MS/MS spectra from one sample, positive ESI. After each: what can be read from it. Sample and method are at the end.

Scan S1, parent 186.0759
60.0447 : 68 (C2H6NO+)
84.0444 : 372 (C4H6NO+)
84.9597 : 905
86.0964 : 42 (C5H12N+)
96.0443 : 53 (C5H6NO+)
97.0283 : 40
98.0600 : 127 (C5H8NO+)
102.9701 : 195
114.0549 : 40 (C5H8NO2+)
120.9807 : 88
124.0392 : 131 (C6H6NO2+)
126.0548 : 1000 (C6H8NO2+)
127.0390 : 39
127.0584 : 43
128.1069 : 47
140.1431 : 75
143.9967 : 110
144.0654 : 310 (C6H10NO3+)
145.1331 : 54
154.9570 : 54
162.0074 : 148
163.0013 : 54
163.9411 : 43
163.9624 : 234
168.0655 : 106 (C8H10NO3+)
168.1379 : 76
172.9677 : 93
186.0760 : 125 (C8H12NO4+ (precursor))
Result: The ion is C8H12NO4+. (p = 1.00). Retention 3.4 min.
Ranked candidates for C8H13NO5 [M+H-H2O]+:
CC(=O)NC1C2OCC(O2)C(O)C1O 0.16
none of these 0.84

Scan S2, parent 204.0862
56.9653 : 75
60.0448 : 198 (C2H6NO+)
84.0444 : 675 (C4H6NO+)
84.9597 : 373
90.9766 : 105
95.0489 : 40
96.0443 : 40 (C5H6NO+)
97.0283 : 40 (C5H5O2+)
102.9703 : 79
113.9638 : 73
126.0548 : 1000 (C6H8NO2+)
127.0388 : 72 (C6H7O3+)
138.0550 : 124 (C7H8NO2+)
143.9969 : 45
144.0654 : 172 (C6H10NO3+)
158.1181 : 30
161.0649 : 38
162.0072 : 108
162.0762 : 34
163.0022 : 41
168.0658 : 35
178.1207 : 32
180.9603 : 87
183.0773 : 38
185.1365 : 204
186.0763 : 132 (C8H12NO4+)
186.1492 : 72
204.0851 : 39 (C8H14NO5+ (precursor))
Result: The ion is C8H14NO5+. (p = 1.00). Retention 3.2 min.
Ranked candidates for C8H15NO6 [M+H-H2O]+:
N-acetylglucosamine, CC(=O)NC1C(O)OC(CO)C(O)C1O 0.15
none of these 0.85

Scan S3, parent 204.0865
56.9653 : 27
57.0703 : 70 (C4H9+)
60.0447 : 122 (C2H6NO+)
84.0444 : 475 (C4H6NO+)
84.9596 : 249
90.9766 : 40
95.0490 : 33
96.0441 : 71 (C5H6NO+)
97.0281 : 70 (C5H5O2+)
102.0546 : 28
102.9701 : 38
113.9635 : 148
114.0547 : 34
126.0548 : 1000 (C6H8NO2+)
127.0388 : 29
131.9741 : 67
138.0547 : 161 (C7H8NO2+)
143.9965 : 28
144.0654 : 137 (C6H10NO3+)
144.0805 : 41
158.1174 : 28
161.0645 : 29
162.0077 : 124
162.0758 : 88 (C6H12NO4+)
181.0574 : 29
185.1360 : 116
186.0757 : 109 (C8H12NO4+)
204.0853 : 34 (C8H14NO5+ (precursor))
Result: The ion is C8H14NO5+. (p = 1.00). Retention 4.4 min.

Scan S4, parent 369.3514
57.0703 : 181 (C4H9+)
67.0546 : 95 (C5H7+)
69.0701 : 192 (C5H9+)
71.0859 : 222 (C5H11+)
81.0699 : 389 (C6H9+)
83.0855 : 294 (C6H11+)
87.0442 : 86
93.0698 : 105 (C7H9+)
95.0853 : 566 (C7H11+)
97.1011 : 208 (C7H13+)
105.0699 : 84 (C8H9+)
107.0855 : 177 (C8H11+)
109.1009 : 603 (C8H13+)
119.0857 : 218 (C9H11+)
121.1012 : 102 (C9H13+)
123.1171 : 275 (C9H15+)
133.1016 : 165 (C10H13+)
135.1169 : 509 (C10H15+)
137.1328 : 84 (C10H17+)
147.1167 : 910 (C11H15+)
149.1322 : 264 (C11H17+)
161.1324 : 689 (C12H17+)
175.1480 : 265 (C13H19+)
189.1638 : 95 (C14H21+)
215.1794 : 175 (C16H23+)
232.9281 : 388
250.9388 : 268
369.3513 : 1000 (C27H45+ (precursor))
Result: The ion is C27H45+. Likely class: Steroids and steroid derivatives. (p = 1.00). Retention 5.1 min.

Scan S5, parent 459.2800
60.9446 : 33
73.0288 : 149 (C3H5O2+)
81.0697 : 35
87.0441 : 167 (C4H7O2+)
89.0596 : 1000 (C4H9O2+ (piece *CCOCCO))
100.1373 : 34
133.0857 : 617 (C6H13O3+ (piece *CCOCCOCCO))
157.9096 : 35
177.1118 : 175 (C8H17O4+ (piece *CCOCCOCCOCCO))
260.8092 : 39
278.2973 : 41
459.2863 : 49
Result: decaethylene glycol, OCCOCCOCCOCCOCCOCCOCCOCCOCCOCCO; C20H42O11, [M+H]+. No standard was run. Likely class: Organooxygen compounds. (p = 0.91). Retention 4.5 min.
Ranked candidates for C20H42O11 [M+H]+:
decaethylene glycol, OCCOCCOCCOCCOCCOCCOCCOCCOCCOCCO 0.91
none of these 0.09

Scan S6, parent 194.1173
56.9652 : 18
58.0655 : 137 (C3H8N+)
70.0653 : 19
84.9596 : 15
89.0597 : 110
98.0600 : 134 (C5H8NO+)
98.0963 : 23 (C6H12N+)
107.0490 : 26 (C7H7O+)
121.0646 : 17
126.0548 : 17
130.0168 : 14
133.0859 : 22
135.0439 : 477 (C8H7O2+)
136.0477 : 21
146.9966 : 12
148.1119 : 15
149.0120 : 15
152.0707 : 36 (C8H10NO2+)
153.0271 : 40
166.0860 : 16
168.9744 : 17
170.9729 : 15
171.0377 : 42
176.1067 : 17
182.9364 : 13
184.9690 : 16
191.9409 : 16
194.1174 : 1000 (C11H16NO2+ (precursor))
Result: The ion is C11H16NO2+. (p = 0.99). Retention 3.2 min.
Ranked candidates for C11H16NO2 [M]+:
C[N+](C)(C)CC(=O)c1ccc(O)cc1 (in silico) 0.06
(4-carboxyphenyl)methyl-trimethylazanium, C[N+](C)(C)Cc1ccc(C(=O)O)cc1 0.04
none of these 0.90

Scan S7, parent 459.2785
54.0808 : 47
58.9608 : 37
69.9622 : 46
73.0285 : 98 (C3H5O2+)
87.0441 : 207 (C4H7O2+)
89.0597 : 1000 (C4H9O2+ (piece *CCOCCO))
119.0700 : 46 (C5H11O3+ (piece *COCCOCCO))
121.0878 : 43
133.0857 : 669 (C6H13O3+ (piece *CCOCCOCCO))
177.1122 : 55 (C8H17O4+ (piece *CCOCCOCCOCCO))
202.1073 : 75
329.3304 : 53
Result: decaethylene glycol, OCCOCCOCCOCCOCCOCCOCCOCCOCCOCCO; C20H42O11, [M+H]+. No standard was run. Likely class: Organooxygen compounds. (p = 0.90). Retention 4.0 min.
Ranked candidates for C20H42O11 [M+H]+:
decaethylene glycol, OCCOCCOCCOCCOCCOCCOCCOCCOCCOCCO 0.90
none of these 0.10

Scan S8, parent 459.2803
73.0286 : 245 (C3H5O2+)
87.0440 : 54 (C4H7O2+)
89.0597 : 1000 (C4H9O2+ (piece *CCOCCO))
121.1361 : 42
133.0859 : 520 (C6H13O3+ (piece *CCOCCOCCO))
153.9027 : 43
177.1122 : 61 (C8H17O4+ (piece *CCOCCOCCOCCO))
182.8866 : 47
372.8440 : 45
376.6909 : 49
Result: decaethylene glycol, OCCOCCOCCOCCOCCOCCOCCOCCOCCOCCO; C20H42O11, [M+H]+. No standard was run. Likely class: Organooxygen compounds. (p = 0.91). Retention 5.0 min.
Ranked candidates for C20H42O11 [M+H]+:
decaethylene glycol, OCCOCCOCCOCCOCCOCCOCCOCCOCCOCCO 0.91
none of these 0.09

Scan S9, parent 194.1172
58.0655 : 148 (C3H8N+)
70.0654 : 13
89.0597 : 88
98.0599 : 72 (C5H8NO+)
98.0965 : 12
107.0491 : 39 (C7H7O+)
111.9682 : 11
126.0551 : 12
130.0167 : 19
133.0858 : 20
135.0439 : 550 (C8H7O2+)
136.0469 : 21
136.1121 : 11
149.0595 : 11
152.0704 : 28 (C8H10NO2+)
152.9472 : 11
170.9574 : 16
170.9729 : 14
171.0372 : 11
176.1065 : 13
194.1173 : 1000 (C11H16NO2+ (precursor))
Result: The ion is C11H16NO2+. (p = 0.99). Retention 4.7 min.
Ranked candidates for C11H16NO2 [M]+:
C[N+](C)(C)CC(=O)c1ccc(O)cc1 (in silico) 0.06
(4-carboxyphenyl)methyl-trimethylazanium, C[N+](C)(C)Cc1ccc(C(=O)O)cc1 0.04
none of these 0.90

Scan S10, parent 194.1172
56.9652 : 14
58.0655 : 160 (C3H8N+)
70.0654 : 22 (C4H8N+)
81.0335 : 12
84.9596 : 18
89.0596 : 101
98.0599 : 129 (C5H8NO+)
98.0961 : 20
107.0489 : 23 (C7H7O+)
121.0646 : 16
126.0548 : 18
130.0165 : 19
133.0856 : 19
135.0439 : 540 (C8H7O2+)
136.0473 : 27
148.1119 : 12
152.0708 : 41 (C8H10NO2+)
153.0272 : 28
153.1024 : 15
166.0859 : 15
168.9744 : 19
170.9575 : 15
170.9735 : 13
171.0383 : 31
176.1071 : 18
184.9685 : 14
191.9413 : 20
194.1173 : 1000 (C11H16NO2+ (precursor))
Result: The ion is C11H16NO2+. (p = 0.99). Retention 3.7 min.
Ranked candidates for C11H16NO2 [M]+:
C[N+](C)(C)CC(=O)c1ccc(O)cc1 (in silico) 0.06
(4-carboxyphenyl)methyl-trimethylazanium, C[N+](C)(C)Cc1ccc(C(=O)O)cc1 0.04
none of these 0.90

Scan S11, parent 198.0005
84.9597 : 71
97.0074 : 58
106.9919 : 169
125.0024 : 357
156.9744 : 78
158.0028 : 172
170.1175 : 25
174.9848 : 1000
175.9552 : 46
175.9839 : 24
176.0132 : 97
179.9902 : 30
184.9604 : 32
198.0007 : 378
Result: Unknown. Retention 4.2 min.

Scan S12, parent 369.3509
69.0701 : 133 (C5H9+)
71.0857 : 107 (C5H11+)
81.0699 : 453 (C6H9+)
83.0857 : 295 (C6H11+)
87.0438 : 175
95.0853 : 674 (C7H11+)
97.1011 : 246 (C7H13+)
105.0697 : 229 (C8H9+)
107.0854 : 205 (C8H11+)
109.1010 : 467 (C8H13+)
119.0853 : 117 (C9H11+)
121.1010 : 251 (C9H13+)
123.1168 : 306 (C9H15+)
133.1012 : 220 (C10H13+)
135.1166 : 707 (C10H15+)
147.1168 : 1000 (C11H15+)
149.1324 : 274 (C11H17+)
161.1323 : 896 (C12H17+)
163.1483 : 119 (C12H19+)
175.1484 : 234 (C13H19+)
189.1639 : 124 (C14H21+)
215.1786 : 111 (C16H23+)
232.9284 : 347
243.2100 : 125 (C18H27+)
250.9391 : 215
332.8795 : 113
364.9119 : 105
369.3510 : 985 (C27H45+ (precursor))
Result: The ion is C27H45+. Likely class: Steroids and steroid derivatives. (p = 1.00). Retention 3.8 min.

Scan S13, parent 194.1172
58.0655 : 183 (C3H8N+)
70.0653 : 16
89.0596 : 83
98.0600 : 80 (C5H8NO+)
98.0964 : 13
107.0489 : 28 (C7H7O+)
121.0650 : 13
130.0167 : 29
133.0858 : 17
135.0439 : 580 (C8H7O2+)
136.0475 : 27
148.1116 : 14
149.0595 : 13
152.0709 : 27 (C8H10NO2+)
152.9470 : 12
170.9574 : 20
194.1173 : 1000 (C11H16NO2+ (precursor))
Result: The ion is C11H16NO2+. (p = 0.99). Retention 5.2 min.
Ranked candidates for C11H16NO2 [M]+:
C[N+](C)(C)CC(=O)c1ccc(O)cc1 (in silico) 0.06
(4-carboxyphenyl)methyl-trimethylazanium, C[N+](C)(C)Cc1ccc(C(=O)O)cc1 0.04
none of these 0.90

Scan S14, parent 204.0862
56.9652 : 30
60.0448 : 170 (C2H6NO+)
61.0287 : 24
81.0337 : 22
84.0444 : 551 (C4H6NO+)
84.9597 : 148
90.9766 : 65
95.0490 : 32
96.0442 : 63 (C5H6NO+)
97.0283 : 62 (C5H5O2+)
98.0599 : 25
113.9636 : 246
126.0548 : 1000 (C6H8NO2+)
127.0389 : 36
127.0582 : 58
131.9741 : 125
138.0548 : 103 (C7H8NO2+)
144.0653 : 100 (C6H10NO3+)
144.0804 : 26
162.0070 : 35
162.0759 : 57 (C6H12NO4+)
168.0653 : 21
183.0781 : 34
185.1364 : 93
186.0758 : 145 (C8H12NO4+)
204.0857 : 35 (C8H14NO5+ (precursor))
Result: The ion is C8H14NO5+. (p = 1.00). Retention 5.4 min.

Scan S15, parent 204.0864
56.9651 : 41
57.0703 : 44 (C4H9+)
60.0447 : 153 (C2H6NO+)
84.0444 : 577 (C4H6NO+)
84.9596 : 222
86.0958 : 22
90.9764 : 88
95.0488 : 74 (C6H7O+)
96.0442 : 41 (C5H6NO+)
97.0283 : 90 (C5H5O2+)
98.0595 : 65 (C5H8NO+)
102.9702 : 24
113.9636 : 228
114.0547 : 36
126.0548 : 1000 (C6H8NO2+)
127.0584 : 30
131.9742 : 147
138.0548 : 138 (C7H8NO2+)
144.0653 : 166 (C6H10NO3+)
144.0808 : 21
154.9892 : 28
162.0074 : 91
162.0753 : 81 (C6H12NO4+)
183.0769 : 43
185.1367 : 151
186.0756 : 164 (C8H12NO4+)
186.1490 : 25
204.0848 : 31 (C8H14NO5+ (precursor))
Result: The ion is C8H14NO5+. (p = 1.00). Retention 4.9 min.

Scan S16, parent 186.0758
55.9348 : 52
60.0448 : 43 (C2H6NO+)
70.0654 : 37
84.0444 : 354 (C4H6NO+)
84.9597 : 660
86.0965 : 44 (C5H12N+)
96.0444 : 49 (C5H6NO+)
97.0283 : 41 (C5H5O2+)
98.0600 : 124 (C5H8NO+)
102.9701 : 162
120.9807 : 73
124.0392 : 128 (C6H6NO2+)
126.0549 : 1000 (C6H8NO2+)
127.0388 : 45 (C6H7O3+)
128.1069 : 55
140.1432 : 103
143.9967 : 99
144.0654 : 314 (C6H10NO3+)
145.1332 : 48
154.9572 : 37
162.0073 : 94
163.0019 : 44
163.9406 : 54
163.9623 : 136
168.0653 : 91 (C8H10NO3+)
168.1381 : 73
172.9681 : 45
186.0762 : 105 (C8H12NO4+ (precursor))
Result: The ion is C8H12NO4+. (p = 1.00). Retention 2.8 min.
Ranked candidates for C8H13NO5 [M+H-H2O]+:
CC(=O)NC1C2OCC(O2)C(O)C1O 0.17
none of these 0.83

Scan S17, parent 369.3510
67.0545 : 93 (C5H7+)
69.0701 : 188 (C5H9+)
71.0858 : 101 (C5H11+)
81.0700 : 414 (C6H9+)
83.0856 : 281 (C6H11+)
87.0438 : 161
93.0698 : 229 (C7H9+)
95.0855 : 549 (C7H11+)
97.1011 : 209 (C7H13+)
107.0854 : 88 (C8H11+)
109.1012 : 574 (C8H13+)
119.0854 : 212 (C9H11+)
121.1010 : 203 (C9H13+)
123.1166 : 283 (C9H15+)
133.1010 : 330 (C10H13+)
135.1168 : 504 (C10H15+)
147.1168 : 1000 (C11H15+)
149.1323 : 295 (C11H17+)
161.1324 : 751 (C12H17+)
163.1474 : 80 (C12H19+)
175.1485 : 326 (C13H19+)
215.1793 : 237 (C16H23+)
229.1955 : 101 (C17H25+)
232.9274 : 420
243.2097 : 100 (C18H27+)
250.9385 : 294
346.9004 : 93
369.3506 : 984 (C27H45+ (precursor))
Result: The ion is C27H45+. Likely class: Steroids and steroid derivatives. (p = 1.00). Retention 4.5 min.

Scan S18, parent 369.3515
57.0703 : 197 (C4H9+)
67.0546 : 109 (C5H7+)
69.0701 : 106 (C5H9+)
81.0700 : 468 (C6H9+)
83.0855 : 284 (C6H11+)
87.0440 : 179
93.0698 : 166 (C7H9+)
95.0854 : 564 (C7H11+)
97.1012 : 167 (C7H13+)
107.0852 : 188 (C8H11+)
109.1009 : 531 (C8H13+)
119.0854 : 97 (C9H11+)
121.1008 : 213 (C9H13+)
123.1165 : 193 (C9H15+)
133.1009 : 208 (C10H13+)
135.1165 : 358 (C10H15+)
147.1166 : 741 (C11H15+)
149.1323 : 271 (C11H17+)
161.1323 : 715 (C12H17+)
175.1480 : 229 (C13H19+)
189.1630 : 95 (C14H21+)
203.1795 : 94 (C15H23+)
232.9285 : 297
243.2097 : 94 (C18H27+)
318.8792 : 181
332.8773 : 215
364.9098 : 92
369.3521 : 1000 (C27H45+ (precursor))
Result: The ion is C27H45+. Likely class: Steroids and steroid derivatives. (p = 1.00). Retention 3.3 min.

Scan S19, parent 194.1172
58.0655 : 174 (C3H8N+)
70.0654 : 16
84.9597 : 17
89.0597 : 92
98.0599 : 109 (C5H8NO+)
98.0966 : 20
107.0491 : 27 (C7H7O+)
121.0644 : 14
126.0549 : 17
130.0166 : 19
133.0858 : 17
135.0439 : 509 (C8H7O2+)
136.0472 : 23
136.1116 : 14
146.9963 : 17
148.1118 : 12
149.0595 : 12
152.0706 : 26 (C8H10NO2+)
153.0272 : 16
166.0859 : 12
170.9576 : 18
171.0374 : 19
176.1065 : 16
184.9691 : 15
191.9407 : 18
194.1174 : 1000 (C11H16NO2+ (precursor))
Result: The ion is C11H16NO2+. (p = 0.99). Retention 4.2 min.
Ranked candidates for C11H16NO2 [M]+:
C[N+](C)(C)CC(=O)c1ccc(O)cc1 (in silico) 0.06
(4-carboxyphenyl)methyl-trimethylazanium, C[N+](C)(C)Cc1ccc(C(=O)O)cc1 0.04
none of these 0.90

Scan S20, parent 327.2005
73.0285 : 31
87.0440 : 32
89.0597 : 1000 (C4H9O2+ (piece *CCOCCO))
107.0700 : 30
133.0858 : 500 (C6H13O3+ (piece *CCOCCOCCO))
177.1119 : 104 (C8H17O4+ (piece *CCOCCOCCOCCO))
226.9149 : 35
283.1749 : 52 (C12H27O7+)
298.9340 : 48
327.2047 : 36 (C14H31O8+ (precursor))
Result: heptaethylene glycol, OCCOCCOCCOCCOCCOCCOCCO; C14H30O8, [M+H]+. No standard was run. Likely class: Organooxygen compounds. (p = 0.99). Retention 4.0 min.
Ranked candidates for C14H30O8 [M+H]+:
heptaethylene glycol, OCCOCCOCCOCCOCCOCCOCCO 0.99
none of these 0.01

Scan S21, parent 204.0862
56.9652 : 71
60.0447 : 185 (C2H6NO+)
84.0444 : 587 (C4H6NO+)
84.9596 : 258
90.9765 : 66
95.0490 : 72 (C6H7O+)
97.0283 : 75 (C5H5O2+)
98.0601 : 31
102.9701 : 36
113.9636 : 122
126.0548 : 1000 (C6H8NO2+)
127.0584 : 30
131.9740 : 61
138.0548 : 144 (C7H8NO2+)
143.9970 : 27
144.0652 : 186 (C6H10NO3+)
162.0071 : 79
162.0760 : 37
163.0023 : 26
176.1068 : 36
177.9694 : 32
180.9611 : 30
183.0772 : 40
185.1364 : 152
186.0757 : 74 (C8H12NO4+)
186.1495 : 38
187.0963 : 26
204.0851 : 37 (C8H14NO5+ (precursor))
Result: The ion is C8H14NO5+. (p = 1.00). Retention 3.8 min.

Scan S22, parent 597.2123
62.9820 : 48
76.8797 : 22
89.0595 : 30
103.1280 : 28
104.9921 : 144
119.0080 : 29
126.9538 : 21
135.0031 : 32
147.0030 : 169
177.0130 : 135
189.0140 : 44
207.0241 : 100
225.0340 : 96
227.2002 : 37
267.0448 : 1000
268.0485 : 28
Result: Not annotated. Retention 4.1 min.

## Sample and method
Acquired on: Q Exactive
Study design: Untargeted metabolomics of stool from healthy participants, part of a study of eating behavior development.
Run type: blank
Method: C18 RP-UHPLC, Q Exactive, positive mode
Data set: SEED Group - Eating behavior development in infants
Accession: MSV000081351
